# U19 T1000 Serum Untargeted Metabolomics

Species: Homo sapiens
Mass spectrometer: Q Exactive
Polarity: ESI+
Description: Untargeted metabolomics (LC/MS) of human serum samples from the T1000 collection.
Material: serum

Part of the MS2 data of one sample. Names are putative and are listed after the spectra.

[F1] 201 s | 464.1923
strong (>30%): 288.1598 [C17H22NO3+] 203.0709 [C12H11O3+]
medium (5-30%): 289.1632 137.0602 [C8H9O2+] 204.0742 464.1921 [C23H30NO9+ precursor]
weak (<5%): 112.0760 [C6H10NO+] 86.0966 [C5H12N+] 84.0810 175.0758 290.1772
[F2] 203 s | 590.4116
strong (>30%): 89.0599 [C4H9O2+] 343.1658
medium (5-30%): 59.0498 [C3H7O+] 103.0758 [C5H11O2+] 147.1022 [C7H15O3+] 133.0866 [C6H13O3+] 344.1722 101.0602 [C5H9O2+] 93.9363 191.1288 [C9H19O4+] 177.1129 [C8H17O4+] 224.1723 129.9952 398.6593 124.8490 181.0266 307.7973 107.1402
weak (<5%): 51.9282
[F3] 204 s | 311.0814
strong (>30%): 311.0814 [C12H15N4O4S+ precursor] 156.0770 [C6H10N3O2+] 156.0117 [C6H6NO2S+] 108.0446 [C6H6NO+]
medium (5-30%): 92.0496 [C6H6N+] 245.1037 [C12H13N4O2+ (loss of H2O2S)] 218.0234 [C6H8N3O4S+ (loss of C6H7N)]
weak (<5%): 157.0802 155.0693 157.0151 154.0614 [C6H8N3O2+] 230.0802 127.0506 [C5H7N2O2+] 173.0587 246.1073 68.0499 109.0480

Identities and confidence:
F1 (464.1923): Likely formula C23H29NO9 ([M+H]+, ion C23H30NO9+). Class: Organooxygen compounds. (p = 0.98).
Ranked candidates for C23H29NO9 [M+H]+: COc1cc(C=CC=CC(=O)N2CCCCC2)ccc1OC1OC(C(=O)O)C(O)C(O)C1O (in silico): 21%; COc1ccc(C=CC=CC(=O)N2CCCCC2)cc1OC1OC(C(=O)O)C(O)C(O)C1O (in silico): 3%; none of these: 76%
F2 (590.4116): Likely formula C27H56O12 ([M+NH4]+, ion C27H60NO12+). Class: Organooxygen compounds. (p = 0.92).
Ranked candidates for C27H56O12 [M+NH4]+: CCCCOCCOCCOCCOCCOCCOCCOCCOCCOCCOCCOCCOC: 24%; CCCCCOCCOCCOCCOCCOCCOCCOCCOCCOCCOCCOCCO: 4%; COCCOCCOCCOCCOCCOCCOCCOCCOCCOCCOCCOC(C)(C)C (in silico): 3%; none of these: 69%
F3 (311.0814): Level 2: Sulfadimethoxine | C12H14N4O4S | [M+H]+ | COc1cc(NS(=O)(=O)c2ccc(N)cc2)nc(OC)n1 The spectrum does not separate it from Sulfadoxine (COc1ncnc(NS(=O)(=O)c2ccc(N)cc2)c1OC).
